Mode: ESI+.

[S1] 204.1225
70.0648 (I=4) <C4H8N+>
84.0792 (I=7) <C5H10N+>
85.0276 (I=100) <C4H5O2+>
100.0742 (I=17) <C5H10NO+>
126.0900 (I=5) <C7H12NO+>
144.0997 (I=13) <C7H14NO2+>
158.1276 (I=6)
204.1249 (I=6)
Annotation: The ion is C9H18NO4+. It comes off at 0.3 min.

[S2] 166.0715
77.0375 (I=6)
91.0524 (I=6)
95.0479 (I=17)
105.0431 (I=7)
107.0223 (I=7) <C5H3N2O+>
107.0696 (I=6)
108.0427 (I=4)
110.0337 (I=7) <C4H4N3O+>
120.0805 (I=5)
121.0498 (I=5) <C5H5N4+>
121.0756 (I=11)
122.0593 (I=18)
123.0440 (I=8)
124.0492 (I=50) <C5H6N3O+>
126.0281 (I=5)
132.0419 (I=4)
141.0393 (I=6)
149.0439 (I=100) <C6H5N4O+>
150.0495 (I=10)
151.0621 (I=10)
152.0080 (I=5)
166.0715 (I=45) <C6H8N5O+ precursor>
Annotation: Ion C6H8N5O+, likely [M+H]+ of C6H7N5O; structure open. Likely class: Imidazopyrimidines. It comes off at 0.3 min.
Structure candidates for C6H7N5O [M+H]+, most likely first: 7-MeG, Cn1cnc2nc(N)nc(O)c21 (0.34); 1-Methylguanine, Cn1c(N)nc2nc[nH]c2c1=O (0.05); other (0.61)

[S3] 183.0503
96.0196 (I=11)
98.0329 (I=10) <C3H4N3O+>
108.0422 (I=17)
109.0500 (I=8) <C4H5N4+>
112.0746 (I=7)
121.0744 (I=8)
124.0103 (I=8)
126.0285 (I=56) <C4H4N3O2+>
135.0559 (I=9)
135.0912 (I=8)
136.0736 (I=47)
137.0430 (I=7) <C5H5N4O+>
138.0534 (I=9)
148.0379 (I=100)
149.0415 (I=7)
152.0073 (I=22)
155.0555 (I=58) <C5H7N4O2+>
164.0708 (I=11)
165.0401 (I=13) <C6H5N4O2+>
166.0489 (I=14)
167.0419 (I=25)
183.0498 (I=39) <C6H7N4O3+ precursor>
Annotation: The ion is C6H7N4O3+. It comes off at 0.4 min.

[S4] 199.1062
69.0342 (I=6) <C4H5O+>
95.0595 (I=8) <C5H7N2+>
107.0600 (I=20) <C6H7N2+>
108.0424 (I=7) <C6H6NO+>
108.0669 (I=33)
109.0744 (I=58) <C6H9N2+>
119.0590 (I=7) <C7H7N2+>
120.0687 (I=12)
121.0744 (I=75) <C7H9N2+>
122.0786 (I=12)
125.0219 (I=58) <C6H5O3+>
125.0678 (I=16)
133.0741 (I=53) <C8H9N2+>
135.0899 (I=80) <C8H11N2+>
137.0686 (I=21) <C7H9N2O+>
145.0735 (I=17) <C9H9N2+>
151.0851 (I=17) <C8H11N2O+>
156.0629 (I=100) <C7H10NO3+>
163.0858 (I=46) <C9H11N2O+>
171.0887 (I=10)
181.0969 (I=12) <C9H13N2O2+>
199.1072 (I=8) <C9H15N2O3+ precursor>
Annotation: Ion C9H15N2O3+, likely [M+H]+ of C9H14N2O3; structure open. Likely class: Diazines. It comes off at 0.4 min.
Structure candidates for C9H14N2O3 [M+H]+, most likely first: 2-Methyl-3-(2',3',4'-trihydroxybutyl)pyrazine, Cc1nccnc1CC(O)C(O)CO (0.41); 4-(6-methylpyrazin-2-yl)butane-1,2,3-triol, Cc1cncc(CC(O)C(O)CO)n1 (0.10); other (0.49)

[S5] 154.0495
78.0319 (I=7) <C5H4N+>
80.0467 (I=4)
81.0312 (I=3) <C5H5O+>
92.0493 (I=6) <C6H6N+>
95.0110 (I=7) <C5H3O2+>
96.0425 (I=4) <C5H6NO+>
108.0430 (I=33) <C6H6NO+>
109.0476 (I=6)
110.0597 (I=22) <C6H8NO+>
111.0603 (I=4)
112.0501 (I=5)
122.0254 (I=4)
123.0074 (I=3)
126.0536 (I=26) <C6H8NO2+>
136.0401 (I=4)
137.0829 (I=3)
140.0324 (I=5) <C6H6NO3+>
154.0489 (I=100) <C7H8NO3+ precursor>
Annotation: Ion C7H8NO3+, likely [M+H]+ of C7H7NO3; structure open. Likely class: Pyridines and derivatives. It comes off at 0.5 min.
Structure candidates for C7H7NO3 [M+H]+, most likely first: 1-Methyl-6-oxo-1,6-dihydropyridine-3-carboxylic acid, Cn1cc(C(=O)O)ccc1=O (0.18); other (0.82)

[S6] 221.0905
98.0231 (I=7) <C4H4NO2+>
108.0432 (I=20) <C6H6NO+>
115.0525 (I=5) <C9H7+>
120.0799 (I=13) <C8H10N+>
124.0741 (I=13) <C7H10NO+>
125.0213 (I=8) <C6H5O3+>
130.0638 (I=99) <C9H8N+>
131.0669 (I=13)
132.0429 (I=89) <C8H6NO+>
133.0495 (I=8)
142.0631 (I=7) <C10H8N+>
146.0620 (I=9)
147.0914 (I=6) <C9H11N2+>
148.0748 (I=6) <C9H10NO+>
157.0748 (I=32) <C10H9N2+>
158.0583 (I=100) <C10H8NO+>
159.0607 (I=13)
160.0983 (I=7)
175.0863 (I=29) <C10H11N2O+>
176.0695 (I=9) <C10H10NO2+>
202.0487 (I=9)
204.0660 (I=6) <C11H10NO3+>
Annotation: Ion C11H13N2O3+, likely [M+H]+ of C11H12N2O3; structure open. Likely class: Indoles and derivatives. It comes off at 0.5 min.
Structure candidates for C11H12N2O3 [M+H]+, most likely first: Oxindolylalanine, NC(CC1C(=O)Nc2ccccc21)C(=O)O (0.39); 2-amino-3-(3-hydroxyindol-3-yl)propanoic acid, NC(CC1(O)C=Nc2ccccc21)C(=O)O (0.05); 2-(3-amino-2-oxo-3,4-dihydro-1H-quinolin-4-yl)acetic acid, NC1C(=O)Nc2ccccc2C1CC(=O)O (0.04); NC1CC2(O)C(O)c3ccccc3N2C1=O (in silico) (0.03); other (0.49)

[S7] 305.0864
95.0123 (I=9) <C5H3O2+>
101.0576 (I=10) <C5H9O2+>
126.0538 (I=7)
129.0530 (I=100) <C6H9O3+>
130.0594 (I=6)
141.0173 (I=16) <C6H5O4+>
Annotation: Ion C12H17O9+, likely [M+H]+ of C12H16O9; structure open. Likely class: Organooxygen compounds. It comes off at 0.6 min.
Structure candidates for C12H16O9 [M+H]+, most likely first: CC1=C(OC2OC(C(=O)O)C(O)C(O)C2O)C(=O)C(C)O1 (in silico) (0.16); other (0.84)

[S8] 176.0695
81.0327 (I=100) <C5H5O+>
94.0269 (I=4) <C5H4NO+>
94.0645 (I=5) <C6H8N+>
107.0709 (I=6)
122.0592 (I=5) <C7H8NO+>
131.0738 (I=13)
132.0821 (I=4)
133.0884 (I=4)
144.0791 (I=10)
148.1121 (I=7)
160.0702 (I=5)
174.0894 (I=27)
Annotation: The ion is C10H10NO2+. It comes off at 0.6 min.

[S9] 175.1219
81.0331 (I=43)
91.0528 (I=32) <C7H7+>
92.0508 (I=19)
94.0642 (I=18) <C6H8N+>
106.0637 (I=14) <C7H8N+>
107.0701 (I=33)
118.0628 (I=18) <C8H8N+>
129.0655 (I=12)
130.0648 (I=26) <C9H8N+>
131.0718 (I=36)
132.0784 (I=51) <C9H10N+>
133.0860 (I=28)
138.0086 (I=13)
143.0728 (I=16)
144.0788 (I=100) <C10H10N+>
145.0793 (I=34)
146.0944 (I=25) <C10H12N+>
147.0995 (I=15)
148.1102 (I=80) <C10H14N+>
156.0120 (I=28)
173.0858 (I=21)
175.1221 (I=38) <C11H15N2+ precursor>
Annotation: The ion is C11H15N2+. It comes off at 0.7 min.

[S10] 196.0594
65.0368 (I=4) <C5H5+>
92.0483 (I=19) <C6H6N+>
93.0328 (I=9) <C6H5O+>
94.0272 (I=10) <C5H4NO+>
111.0426 (I=13) <C6H7O2+>
112.0397 (I=11) <C5H6NO2+>
120.0430 (I=52) <C7H6NO+>
121.0284 (I=100) <C7H5O2+>
122.0291 (I=9)
140.0437 (I=68)
141.0463 (I=4)
182.0429 (I=9) <C8H8NO4+>
Annotation: Ion C9H10NO4+, likely [M+H]+ of C9H9NO4; structure open. It comes off at 0.7 min.
Structure candidates for C9H9NO4 [M+H]+, most likely first: Salicyluric acid, O=C(O)CNC(=O)c1ccccc1O (0.07); 4-Hydroxyhippuric acid, O=C(O)CNC(=O)c1ccc(O)cc1 (0.04); m-Hydroxyhippuric acid, O=C(O)CNC(=O)c1cccc(O)c1 (0.03); other (0.86)

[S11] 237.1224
82.0643 (I=6) <C5H8N+>
84.0807 (I=9) <C5H10N+>
94.0647 (I=15) <C6H8N+>
106.0643 (I=4) <C7H8N+>
107.0713 (I=5)
117.0562 (I=6)
120.0799 (I=17) <C8H10N+>
131.0838 (I=5) <C10H11+>
132.0787 (I=14) <C9H10N+>
133.0876 (I=21)
134.0935 (I=10)
143.0693 (I=7) <C7H11O3+>
146.0931 (I=6)
148.0718 (I=8)
148.1100 (I=100) <C10H14N+>
149.1119 (I=8)
158.0945 (I=14) <C11H12N+>
163.1207 (I=5) <C10H15N2+>
173.1068 (I=4) <C11H13N2+>
175.1208 (I=20) <C11H15N2+>
176.1061 (I=4) <C11H14NO+>
192.1006 (I=7) <C11H14NO2+>
Annotation: The ion is C12H17N2O3+. It comes off at 0.7 min.

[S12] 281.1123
84.0434 (I=37) <C4H6NO+>
84.0815 (I=10) <C5H10N+>
107.0473 (I=57) <C7H7O+>
108.0554 (I=10)
120.0795 (I=11) <C8H10N+>
130.0484 (I=100) <C5H8NO3+>
131.0472 (I=8) <C9H7O+>
135.0775 (I=7) <C9H11O+>
147.0780 (I=9) <C10H11O+>
149.0703 (I=7) <C8H9N2O+>
149.1060 (I=7) <C9H13N2+>
152.0706 (I=7) <C8H10NO2+>
162.0220 (I=6)
176.1178 (I=13)
177.1005 (I=36) <C10H13N2O+>
196.0470 (I=15)
204.1107 (I=8)
214.0256 (I=7)
222.1193 (I=14)
225.0237 (I=12)
250.1206 (I=16)
268.1272 (I=17)
Annotation: Ion C13H17N2O5+, likely [M+H]+ of C13H16N2O5; structure open. Likely class: Carboxylic acids and derivatives. It comes off at 0.8 min.
Structure candidates for C13H16N2O5 [M+H]+, most likely first: 3-hydroxyphenylacetoylglutamine, NC(=O)CCC(NC(=O)Cc1cccc(O)c1)C(=O)O (0.14); NC(=O)CCC(NC(=O)Cc1ccc(O)cc1)C(=O)O (in silico) (0.06); other (0.80)

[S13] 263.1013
84.9591 (I=8)
91.0521 (I=6) <C7H7+>
103.0525 (I=6) <C8H7+>
116.0679 (I=5) <C5H10NO2+>
120.0804 (I=29) <C8H10N+>
130.0633 (I=87) <C9H8N+>
131.0667 (I=13)
132.0428 (I=50) <C8H6NO+>
133.0440 (I=14)
157.0758 (I=100) <C10H9N2+>
158.0588 (I=94) <C10H8NO+>
159.0622 (I=14)
175.0849 (I=82) <C10H11N2O+>
176.0863 (I=10)
186.0518 (I=4) <C11H8NO2+>
203.0805 (I=6) <C11H11N2O2+>
221.0859 (I=7)
Annotation: Ion C13H15N2O4+, likely [M+H]+ of C13H14N2O4; structure open. It comes off at 2.3 min.
Structure candidates for C13H14N2O4 [M+H]+, most likely first: 2-acetamido-3-(2-oxo-1,3-dihydroindol-3-yl)propanoic acid, CC(=O)NC(CC1C(=O)Nc2ccccc21)C(=O)O (0.30); CC(=O)N1C(C(=O)O)CC2(O)c3ccccc3NC12 (0.15); other (0.55)

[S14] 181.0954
80.0465 (I=5)
91.0540 (I=5) <C7H7+>
97.9673 (I=5)
107.0604 (I=6) <C6H7N2+>
108.0674 (I=7)
109.0750 (I=8) <C6H9N2+>
121.0753 (I=16) <C7H9N2+>
122.0821 (I=26)
123.0889 (I=5) <C7H11N2+>
135.0901 (I=100) <C8H11N2+>
136.0961 (I=17)
138.0438 (I=5)
163.0907 (I=9)
181.0946 (I=20) <C9H13N2O2+ precursor>
Annotation: The ion is C9H13N2O2+. It comes off at 2.3 min.

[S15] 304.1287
130.0636 (I=100) <C9H8N+>
131.0673 (I=11)
158.0614 (I=5)
195.0903 (I=12) <C13H11N2+>
Annotation: Ion C15H18N3O4+, likely [M+H]+ of C15H17N3O4; structure open. Likely class: Carboxylic acids and derivatives. It comes off at 2.4 min.
Structure candidates for C15H17N3O4 [M+H]+, most likely first: indol-3-ylacetylglutamine, NC(=O)CCC(NC(=O)Cc1c[nH]c2ccccc12)C(=O)O (0.21); NC(=O)C(CCC(=O)O)NC(=O)Cc1c[nH]c2ccccc12 (in silico) (0.03); other (0.76)

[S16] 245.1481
81.0678 (I=8)
83.0596 (I=9) <C4H7N2+>
84.0425 (I=63) <C4H6NO+>
99.0786 (I=5) <C6H11O+>
102.0585 (I=5)
109.0623 (I=7)
116.1057 (I=5) <C6H14NO+>
129.0638 (I=9) <C5H9N2O2+>
130.0485 (I=100) <C5H8NO3+>
131.0508 (I=7)
147.0757 (I=11) <C5H11N2O3+>
170.0805 (I=4)
Annotation: C11H20N2O4, [M+H]+, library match (level 2). SMILES CCCCCC(=O)NC(CCC(N)=O)C(=O)O. It comes off at 2.5 min.

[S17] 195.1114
107.0579 (I=5) <C6H7N2+>
121.0745 (I=12) <C7H9N2+>
122.0824 (I=14)
123.0896 (I=26) <C7H11N2+>
135.0898 (I=8) <C8H11N2+>
136.0967 (I=8)
149.1059 (I=100) <C9H13N2+>
150.1099 (I=8)
Annotation: Ion C10H15N2O2+, likely [M+H]+ of C10H14N2O2; structure open. Likely class: Diazines. It comes off at 2.7 min.
Structure candidates for C10H14N2O2 [M+H]+, most likely first: 4-(5,6-dimethylpyrazin-2-yl)butanoic acid, Cc1ncc(CCCC(=O)O)nc1C (0.10); Cc1cnc(C)c(CCCC(=O)O)n1 (in silico) (0.07); Cc1cnc(CCCC(=O)O)c(C)n1 (in silico) (0.04); other (0.79)

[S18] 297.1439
84.0791 (I=8) <C5H10N+>
130.0841 (I=5) <C6H12NO2+>
134.0950 (I=100) <C9H12N+>
135.0992 (I=7)
146.0942 (I=12) <C10H12N+>
174.0900 (I=6) <C11H12NO+>
192.1001 (I=39) <C11H14NO2+>
197.1286 (I=18) <C10H17N2O2+>
209.1287 (I=7) <C11H17N2O2+>
239.1400 (I=5)
251.1389 (I=6) <C13H19N2O3+>
Annotation: Ion C14H21N2O5+, likely [M+H]+ of C14H20N2O5; structure open. Likely class: Carboxylic acids and derivatives. It comes off at 3.0 min.
Structure candidates for C14H20N2O5 [M+H]+, most likely first: CC(=O)NC(CCCCn1cccc1C(=O)CO)C(=O)O (in silico) (0.11); CC(=O)NC(CCCCn1c(C=O)ccc1CO)C(=O)O (in silico) (0.03); other (0.86)

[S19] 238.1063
91.0539 (I=4) <C7H7+>
103.0533 (I=6) <C8H7+>
109.0635 (I=8) <C7H9O+>
118.0638 (I=14) <C8H8N+>
120.0803 (I=24) <C8H10N+>
121.0635 (I=15) <C8H9O+>
123.0771 (I=5)
133.0618 (I=11) <C9H9O+>
135.0670 (I=6)
137.0585 (I=33) <C8H9O2+>
138.0616 (I=4)
150.0899 (I=100) <C9H12NO+>
151.0925 (I=6)
161.0561 (I=6)
179.0684 (I=12) <C10H11O3+>
Annotation: Ion C12H16NO4+, likely [M+H]+ of C12H15NO4; structure open. Likely class: Carboxylic acids and derivatives. It comes off at 3.1 min.
Structure candidates for C12H15NO4 [M+H]+, most likely first: N-Acetyl-O-methyltyrosine, COc1ccc(CC(NC(C)=O)C(=O)O)cc1 (0.30); other (0.70)

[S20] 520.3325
89.0587 (I=65) <C4H9O2+>
133.0847 (I=100) <C6H13O3+>
134.0879 (I=6)
175.0963 (I=4) <C8H15O4+>
177.1109 (I=27) <C8H17O4+>
178.1136 (I=5)
199.0171 (I=6)
221.1369 (I=5) <C10H21O5+>
265.1606 (I=4)
503.3068 (I=18) <C22H47O12+>
504.3125 (I=5)
Annotation: [M+NH4]+ of C22H46O12. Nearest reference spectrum undecaethylene glycol, OCCOCCOCCOCCOCCOCCOCCOCCOCCOCCOCCO; the fit is partial, so an isomer is as likely. Compound class: Organooxygen compounds. It comes off at 3.2 min.

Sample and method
Species: Homo sapiens
Instrument: maXis
Sample metadata: treatment: shipping simulation; material: urine
Dataset: Urine Storage Study 5.16.22
Keywords: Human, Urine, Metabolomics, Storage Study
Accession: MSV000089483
